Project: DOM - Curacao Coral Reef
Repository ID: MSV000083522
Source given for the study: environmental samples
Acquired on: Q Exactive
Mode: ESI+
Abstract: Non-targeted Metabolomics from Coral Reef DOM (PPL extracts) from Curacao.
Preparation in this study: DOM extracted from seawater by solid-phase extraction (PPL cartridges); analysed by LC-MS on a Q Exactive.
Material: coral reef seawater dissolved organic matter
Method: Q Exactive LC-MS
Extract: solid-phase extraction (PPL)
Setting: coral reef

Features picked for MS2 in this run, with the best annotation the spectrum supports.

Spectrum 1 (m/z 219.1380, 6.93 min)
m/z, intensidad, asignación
121.0647, 0.05, C8H9O+ (loss of C6H10O)
135.0438, 0.04, C8H7O2+ (loss of C6H12)
135.0802, 0.03, 
149.0596, 0.04, C9H9O2+ (loss of C5H10)
149.0959, 0.05, C10H13O+ (loss of C4H6O)
163.0752, 0.16, C10H11O2+ (loss of C4H8)
164.0831, 0.25, C10H12O2+•
177.0908, 1.00, C11H13O2+ (loss of C3H6)
191.1064, 0.08, C12H15O2+ (loss of C2H4)
219.1379, 0.50, precursor
Identity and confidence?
Ion formula C14H19O2+; adduct and structure open. Estimated probability 0.99.
Structure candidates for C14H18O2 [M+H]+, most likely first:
  0.07 2,2,7,7-tetramethyl-3,6-dihydrofuro[3,2-g][1]benzofuran, CC1(C)Cc2ccc3c(c2O1)OC(C)(C)C3
  0.05 3,8-dimethyl-2,3,4,7,8,9-hexahydropyrano[2,3-g]chromene, CC1COc2cc3c(cc2C1)OCC(C)C3
  0.04 2,2-dimethyl-7-(2-methylprop-2-enoxy)-3H-1-benzofuran, C=C(C)COc1cccc2c1OC(C)(C)C2
  0.84 other

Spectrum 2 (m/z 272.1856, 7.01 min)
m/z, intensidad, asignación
88.0756, 0.13, 
111.0440, 1.00, C6H7O2+
119.0853, 0.08, C9H11+
121.1010, 0.21, C9H13+
129.0544, 0.08, C6H9O3+
159.1167, 0.14, C12H15+
201.1270, 0.09, C14H17O+ (loss of H9NO3)
219.1378, 0.30, C14H19O2+ (loss of 2 H2O + NH3)
237.1483, 0.20, C14H21O3+ (loss of H2O + NH3)
240.1592, 0.16, C13H22NO3+ (loss of CH4O)
What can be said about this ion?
Ion formula C14H26NO4+; adduct and structure open. Estimated probability 1.00.

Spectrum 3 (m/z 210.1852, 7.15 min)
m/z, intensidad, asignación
81.0700, 0.50, C6H9+
83.0856, 0.23, C6H11+
93.0699, 0.20, C7H9+
95.0855, 1.00, C7H11+
109.1011, 0.85, C8H13+
119.0855, 0.35, 
133.1010, 0.39, C10H13+ (loss of C3H11NO)
175.1480, 0.87, C13H19+ (loss of H2O + NH3)
193.1585, 0.40, C13H21O+ (loss of NH3)
210.1850, 0.34, precursor
What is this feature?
Ion formula C13H24NO+; adduct and structure open. Estimated probability 1.00.

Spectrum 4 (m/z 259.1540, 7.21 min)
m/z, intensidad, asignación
121.1012, 0.47, C9H13+
135.1168, 0.18, C10H15+
139.1117, 0.24, C9H15O+
145.1012, 0.15, C11H13+
163.1118, 0.34, C11H15O+ (loss of C2H8O4)
181.1223, 0.12, C11H17O2+ (loss of C2H6O3)
185.1172, 0.15, C10H17O3+ (loss of C3H6O2)
191.1067, 0.12, C12H15O2+ (loss of CH8O3)
227.1279, 0.34, C12H19O4+ (loss of CH4O)
245.1385, 1.00, C12H21O5+ (loss of CH2)
What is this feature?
C13H23O5+; most likely C13H22O5 as [M+H]+. No structure assigned. Estimated probability 0.96.

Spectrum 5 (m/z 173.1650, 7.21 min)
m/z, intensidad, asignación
100.0757, 0.04, C5H10NO+ (loss of C4H11N)
117.1022, 0.21, C5H13N2O+ (loss of C4H8)
122.0192, 0.03, 
130.1590, 1.00, C8H20N+ (loss of HNCO)
150.0141, 0.05, 
156.1383, 0.13, C9H18NO+ (loss of NH3)
173.1648, 0.85, precursor
What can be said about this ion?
C9H21N2O+; most likely C9H20N2O as [M+H]+. No structure assigned. Class: Organic carbonic acids and derivatives. Estimated probability 0.99.
Structure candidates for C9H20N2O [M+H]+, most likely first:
  0.46 1,1-dibutylurea, CCCCN(CCCC)C(N)=O
  0.54 other

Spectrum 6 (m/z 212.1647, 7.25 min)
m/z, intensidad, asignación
79.0543, 0.29, C6H7+
81.0700, 1.00, C6H9+
93.0698, 0.83, C7H9+
95.0854, 0.24, C7H11+
97.0647, 0.25, C6H9O+
107.0854, 0.66, C8H11+
121.1011, 0.25, C9H13+ (loss of C3H9NO2)
123.1167, 0.59, C9H15+ (loss of C3H7NO2)
149.1324, 0.79, C11H17+ (loss of CH5NO2)
195.1377, 0.30, C12H19O2+ (loss of NH3)
What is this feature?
Ion formula C12H22NO2+; adduct and structure open. Estimated probability 1.00.

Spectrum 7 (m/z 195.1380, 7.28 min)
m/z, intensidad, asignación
79.0544, 0.37, C6H7+
81.0701, 1.00, C6H9+
91.0542, 0.15, C7H7+
93.0699, 0.76, C7H9+
95.0855, 0.24, C7H11+
97.0648, 0.20, C6H9O+ (loss of C6H10O)
107.0855, 0.51, C8H11+ (loss of C4H8O2)
121.1010, 0.13, C9H13+ (loss of C3H6O2)
123.1168, 0.20, C9H15+ (loss of C3H4O2)
136.0475, 0.19, 
Identity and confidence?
Ion formula C12H19O2+; adduct and structure open. Estimated probability 1.00.

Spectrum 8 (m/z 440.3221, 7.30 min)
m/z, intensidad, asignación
87.0806, 0.02, 
97.0648, 0.20, C6H9O+
99.0805, 0.02, 
101.0963, 0.03, 
115.0754, 1.00, C6H11O2+
117.0911, 0.29, C6H13O2+
173.1174, 0.05, C9H17O3+
175.1329, 0.10, C9H19O3+
233.1742, 0.04, C12H25O4+
What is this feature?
C21H46NO8+; most likely C21H42O8 as [M+NH4]+. No structure assigned. Class: Organooxygen compounds. Estimated probability 0.99.
Structure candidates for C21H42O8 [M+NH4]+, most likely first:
  0.13 CC(O)COC(C)COC(C)COC(C)COC(C)COC(C)COCC1CO1 (in silico)
  0.87 other

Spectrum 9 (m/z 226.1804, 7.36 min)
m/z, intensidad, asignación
81.0700, 0.37, C6H9+
83.0856, 0.33, C6H11+
93.0699, 0.16, C7H9+
95.0855, 0.32, C7H11+
97.1011, 0.23, C7H13+
107.0854, 0.27, C8H11+
121.1011, 0.23, C9H13+
163.1480, 0.43, C12H19+ (loss of CH5NO2)
180.1745, 0.92, C12H22N+ (loss of CH2O2)
226.1799, 1.00, precursor
Annotation?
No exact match. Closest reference: Brassylic acid, O=C(O)CCCCCCCCCCCC(=O)O ([M+H-H2O]+ 227.1642), shifted by -0.9840 (+HN -O). That gives C13H24NO2+. Likely change: O replaced by NH (such as acid to amide). The scaffold is a hypothesis.

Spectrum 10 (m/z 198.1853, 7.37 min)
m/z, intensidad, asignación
81.0701, 0.31, C6H9+
83.0857, 0.78, C6H11+
97.1012, 0.56, C7H13+
100.0757, 0.24, C5H10NO+ (loss of C7H14)
107.0856, 0.34, C8H11+ (loss of C4H13NO)
114.0914, 0.23, C6H12NO+ (loss of C6H12)
121.1012, 0.27, C9H13+ (loss of C3H11NO)
163.1481, 0.98, C12H19+ (loss of H2O + NH3)
181.1587, 0.51, C12H21O+ (loss of NH3)
198.1852, 1.00, precursor
What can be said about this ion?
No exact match. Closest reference: 3-hydroxylauric acid, CCCCCCCCCC(O)CC(=O)O ([M+H-H2O]+ 199.1693), shifted by -0.9840 (+HN -O). Ion formula C12H24NO+. Probably O replaced by NH (such as acid to amide); the site is not known.

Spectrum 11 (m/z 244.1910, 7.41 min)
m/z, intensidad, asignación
81.0700, 0.09, C6H9+
83.0856, 0.08, C6H11+
95.0855, 0.08, C7H11+
107.0855, 0.07, C8H11+
163.1480, 0.18, C12H19+ (loss of CH7NO3)
180.1746, 0.34, C12H22N+ (loss of CH2O2 + H2O)
181.1585, 0.07, C12H21O+ (loss of CH5NO2)
198.1851, 0.06, C12H24NO+ (loss of CH2O2)
208.1695, 0.09, C13H22NO+ (loss of 2 H2O)
226.1801, 1.00, C13H24NO2+ (loss of H2O)
Best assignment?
C13H26NO3+; most likely C13H25NO3 as [M+H]+. No structure assigned. Class: Fatty Acyls. Estimated probability 0.99.
Structure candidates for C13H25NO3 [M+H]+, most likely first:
  0.21 13-amino-13-oxotridecanoic acid, NC(=O)CCCCCCCCCCCC(=O)O (in silico)
  0.79 other

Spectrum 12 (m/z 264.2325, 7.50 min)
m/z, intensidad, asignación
130.1590, 0.71, C8H20N+
135.0803, 1.00, C9H11O+
203.1433, 0.02, 
219.1744, 0.55, C15H23O+ (loss of C2H7N)
264.2324, 0.17, precursor
What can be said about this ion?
C17H30NO+; most likely C17H29NO as [M+H]+. No structure assigned. Estimated probability 0.85.

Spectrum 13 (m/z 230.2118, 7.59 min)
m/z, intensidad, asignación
81.0700, 0.33, C6H9+
83.0857, 0.39, C6H11+
95.0856, 0.42, C7H11+
97.1012, 0.50, C7H13+
107.0855, 0.24, C8H11+
121.1011, 0.47, C9H13+
135.1167, 0.32, C10H15+ (loss of C3H13NO2)
177.1638, 1.00, C13H21+ (loss of 2 H2O + NH3)
195.1743, 0.54, C13H23O+ (loss of H2O + NH3)
212.2008, 0.28, C13H26NO+ (loss of H2O)
What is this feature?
Ion formula C13H28NO2+; adduct and structure open. Class: Fatty Acyls. Estimated probability 0.99.

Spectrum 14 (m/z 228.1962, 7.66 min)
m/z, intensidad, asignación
81.0700, 0.43, C6H9+
83.0857, 0.58, C6H11+
95.0855, 1.00, C7H11+
97.1012, 0.17, C7H13+
109.1012, 0.76, C8H13+
135.1168, 0.21, C10H15+ (loss of C3H11NO2)
165.1638, 0.36, C12H21+ (loss of CH5NO2)
175.1482, 0.37, C13H19+ (loss of 2 H2O + NH3)
183.1743, 0.19, C12H23O+ (loss of CH3NO)
228.1951, 0.25, precursor
What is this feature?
Ion formula C13H26NO2+; adduct and structure open. Estimated probability 1.00.

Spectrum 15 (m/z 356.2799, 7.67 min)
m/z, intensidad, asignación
81.0700, 0.10, C6H9+
84.0810, 0.06, C5H10N+
88.0215, 0.02, 
95.0855, 0.03, C7H11+
123.1168, 0.21, C9H15+
140.1433, 0.13, C9H18N+
142.1594, 0.03, C9H20N+
216.0480, 0.02, 
217.1439, 0.03, C11H21O4+
356.2801, 1.00, precursor
Identity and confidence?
C20H38NO4+; most likely C20H37NO4 as [M+H]+. No structure assigned. Class: Fatty Acyls. Estimated probability 0.95.
Structure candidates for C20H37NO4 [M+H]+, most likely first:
  0.20 COC(=O)CCCCCCCCC(=O)OC1CC(C)(C)NC(C)(C)C1 (in silico)
  0.80 other

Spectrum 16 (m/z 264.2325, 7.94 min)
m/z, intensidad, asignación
148.0881, 0.02, 
149.0961, 0.10, C10H13O+
219.1744, 1.00, C15H23O+ (loss of C2H7N)
264.2326, 0.71, precursor
What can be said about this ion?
Ion formula C17H30NO+; adduct and structure open. Class: Benzene and substituted derivatives. Estimated probability 1.00.

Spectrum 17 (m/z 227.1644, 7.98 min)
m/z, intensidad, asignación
81.0700, 1.00, C6H9+
83.0857, 0.99, C6H11+
93.0699, 0.53, C7H9+
95.0855, 0.91, C7H11+
97.0648, 0.42, C6H9O+
97.1012, 0.72, C7H13+
107.0855, 0.91, C8H11+
121.1012, 0.70, C9H13+
163.1481, 0.85, C12H19+ (loss of CH2O2 + H2O)
173.1325, 0.33, C13H17+ (loss of 3 H2O)
Identity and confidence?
Ion formula C13H23O3+; adduct and structure open. Estimated probability 1.00.

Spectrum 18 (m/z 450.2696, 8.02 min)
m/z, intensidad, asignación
83.0857, 0.05, C6H11+
97.1012, 0.28, C7H13+
107.0855, 0.09, C8H11+
125.0960, 0.48, C8H13O+
171.1013, 0.13, C9H15O3+
189.1120, 0.46, C9H17O4+
227.1277, 1.00, C12H19O4+
245.1382, 0.42, C12H21O5+
397.2218, 0.22, C21H33O7+ (loss of 2 H2O + NH3)
415.2323, 0.64, C21H35O8+ (loss of H2O + NH3)
What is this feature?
Tentative composition C21H40NO9+.

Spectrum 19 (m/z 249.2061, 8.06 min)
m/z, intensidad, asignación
97.1012, 0.13, C7H13+
115.1117, 1.00, C7H15O+
117.0909, 0.66, C6H13O2+
149.0595, 0.18, 
156.0807, 0.14, 
157.0843, 0.19, 
173.1535, 0.54, C10H21O2+ (loss of C3H8O2)
199.1480, 0.13, 
231.1016, 0.10, 
231.1382, 0.18, 
Best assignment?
C13H29O4+; most likely C13H28O4 as [M+H]+. No structure assigned. Class: Organooxygen compounds. Estimated probability 0.96.

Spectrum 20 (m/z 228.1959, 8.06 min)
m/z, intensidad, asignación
81.0700, 0.42, C6H9+
83.0856, 0.35, C6H11+
95.0855, 1.00, C7H11+
97.1012, 0.27, C7H13+
109.1012, 0.64, C8H13+
119.0855, 0.18, C9H11+
133.1012, 0.21, C10H13+ (loss of C3H13NO2)
175.1481, 0.69, C13H19+ (loss of 2 H2O + NH3)
193.1585, 0.30, C13H21O+ (loss of H2O + NH3)
228.1961, 0.19, precursor
Best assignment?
Ion formula C13H26NO2+; adduct and structure open. Class: Fatty Acyls. Estimated probability 1.00.

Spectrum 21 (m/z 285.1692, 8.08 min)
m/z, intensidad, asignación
95.0853, 0.03, 
123.0801, 0.03, 
141.0908, 0.04, 
165.0909, 0.11, C10H13O2+
165.1272, 0.04, 
207.1378, 0.32, C13H19O2+ (loss of C2H6O3)
211.0963, 0.11, C11H15O4+ (loss of C4H10O)
249.1484, 1.00, C15H21O3+ (loss of 2 H2O)
267.1588, 0.38, C15H23O4+ (loss of H2O)
285.1667, 0.18, precursor
What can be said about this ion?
C15H25O5+; most likely C15H24O5 as [M+H]+. No structure assigned. Estimated probability 0.96.
Structure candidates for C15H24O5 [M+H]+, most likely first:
  0.15 Dihydroartemisinin, CC1CCC2C(C)C(O)OC3OC4(C)CCC1C32OO4
  0.03 CC(C)(C)C1(O)CC2OCCC23COC2OCC(O)C231
  0.82 other

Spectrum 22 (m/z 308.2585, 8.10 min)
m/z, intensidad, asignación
81.0700, 0.06, C6H9+
109.0648, 0.14, C7H9O+
128.1432, 0.03, 
130.1590, 0.04, C8H20N+
137.0596, 1.00, C8H9O2+
179.1066, 0.13, C11H15O2+
290.1894, 0.03, 
308.2610, 0.15, precursor
What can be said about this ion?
Ion formula C19H34NO2+; adduct and structure open. Estimated probability 0.99.

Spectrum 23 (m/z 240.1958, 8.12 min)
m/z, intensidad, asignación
81.0700, 0.25, C6H9+
83.0856, 0.18, C6H11+
95.0855, 0.44, C7H11+
97.1012, 0.20, C7H13+
107.0855, 0.17, C8H11+
121.1011, 0.29, C9H13+
138.1276, 0.16, C9H16N+
177.1637, 0.28, C13H21+ (loss of CH5NO2)
194.1902, 0.68, C13H24N+ (loss of CH2O2)
240.1961, 1.00, precursor
Which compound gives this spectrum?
Ion formula C14H26NO2+; adduct and structure open. Estimated probability 1.00.
Structure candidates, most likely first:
  0.11 14-amino-14-oxotetradecanoic acid, NC(=O)CCCCCCCCCCCCC(=O)O as [M+H-H2O]+ (in silico)
  0.09 azacyclopentadecane-2,15-dione, O=C1CCCCCCCCCCCCC(=O)N1 as [M+H]+
  0.05 13-cyanotridecanoic acid, N#CCCCCCCCCCCCCC(=O)O as [M+H]+
  0.75 other

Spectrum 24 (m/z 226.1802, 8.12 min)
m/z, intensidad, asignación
79.0543, 0.23, C6H7+
81.0700, 1.00, C6H9+
93.0698, 0.43, C7H9+
95.0854, 0.74, C7H11+
107.0854, 0.49, C8H11+
121.1010, 0.44, C9H13+
137.1323, 0.20, C10H17+ (loss of C3H7NO2)
163.1479, 0.26, C12H19+ (loss of CH5NO2)
173.1323, 0.18, C13H17+ (loss of 2 H2O + NH3)
209.1533, 0.21, C13H21O2+ (loss of NH3)
Annotation?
Ion formula C13H24NO2+; adduct and structure open. Estimated probability 1.00.

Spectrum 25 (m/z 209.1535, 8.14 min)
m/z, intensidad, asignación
79.0544, 0.37, C6H7+
81.0700, 1.00, C6H9+
83.0856, 0.11, C6H11+
91.0542, 0.12, C7H7+
93.0699, 0.49, C7H9+
95.0855, 0.74, C7H11+
97.0648, 0.14, C6H9O+
107.0855, 0.41, C8H11+
121.1011, 0.24, C9H13+ (loss of C4H8O2)
209.1537, 0.11, precursor
Annotation?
Ion formula C13H21O2+; adduct and structure open. Estimated probability 1.00.

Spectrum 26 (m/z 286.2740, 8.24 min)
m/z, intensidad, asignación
100.1120, 1.00, C6H14N+
126.0913, 0.03, 
142.1590, 0.02, 
237.1118, 0.03, 
245.0967, 0.03, 
286.2745, 0.64, precursor
What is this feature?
Ion formula C17H36NO2+; adduct and structure open. Estimated probability 0.96.
Structure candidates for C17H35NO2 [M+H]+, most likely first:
  0.06 6-aminohexyl undecanoate, CCCCCCCCCCC(=O)OCCCCCCN
  0.04 3-methyl-2-(undecylamino)pentanoic acid, CCCCCCCCCCCNC(C(=O)O)C(C)CC
  0.90 other

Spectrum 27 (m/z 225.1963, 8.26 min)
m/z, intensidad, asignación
81.0700, 0.07, C6H9+
95.0855, 0.05, C7H11+
107.0855, 0.07, C8H11+
110.0964, 0.07, C7H12N+
124.1120, 0.12, C8H14N+
138.1276, 0.09, C9H16N+ (loss of C4H9NO)
163.1480, 0.08, C12H19+ (loss of CH6N2O)
180.1746, 1.00, C12H22N+ (loss of CH3NO)
208.1695, 0.11, C13H22NO+ (loss of NH3)
225.1961, 0.06, precursor
What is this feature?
C13H25N2O+; most likely C13H24N2O as [M+H]+. No structure assigned. Estimated probability 0.73.

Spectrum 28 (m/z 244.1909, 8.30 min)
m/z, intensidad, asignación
81.0700, 0.07, C6H9+
83.0856, 0.10, C6H11+
93.0699, 0.08, C7H9+
107.0854, 0.07, C8H11+
149.1324, 0.33, C11H17+ (loss of C2H9NO3)
159.1168, 0.06, C12H15+ (loss of CH11NO3)
166.1590, 0.23, C11H20N+ (loss of C2H6O3)
167.1430, 0.14, C11H19O+ (loss of C2H7NO2)
194.1537, 0.06, C12H20NO+ (loss of CH6O2)
212.1644, 1.00, C12H22NO2+ (loss of CH4O)
Best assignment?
C13H26NO3+; most likely C13H25NO3 as [M+H]+. No structure assigned. Class: Fatty Acyls. Estimated probability 1.00.

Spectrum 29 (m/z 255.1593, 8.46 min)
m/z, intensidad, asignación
95.0855, 0.05, C7H11+
109.1011, 0.17, C8H13+
137.0960, 0.06, C9H13O+
139.0752, 0.12, C8H11O2+
149.1324, 0.11, C11H17+
151.1480, 0.11, C11H19+
167.1430, 0.08, C11H19O+ (loss of C3H4O3)
191.1429, 0.04, C13H19O+ (loss of CH2O2 + H2O)
195.1378, 1.00, C12H19O2+ (loss of C2H4O2)
255.1594, 0.10, precursor
Best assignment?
Ion formula C14H23O4+; adduct and structure open. Estimated probability 0.99.

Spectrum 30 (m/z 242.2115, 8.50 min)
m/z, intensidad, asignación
81.0700, 0.56, C6H9+
83.0856, 0.59, C6H11+
95.0855, 1.00, C7H11+
97.1012, 0.41, C7H13+
107.0855, 0.18, C8H11+
109.1012, 0.81, C8H13+
123.1167, 0.43, C9H15+
179.1793, 0.32, C13H23+ (loss of CH5NO2)
189.1637, 0.48, C14H21+ (loss of 2 H2O + NH3)
242.2113, 0.37, precursor
Which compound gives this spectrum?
Ion formula C14H28NO2+; adduct and structure open. Estimated probability 1.00.
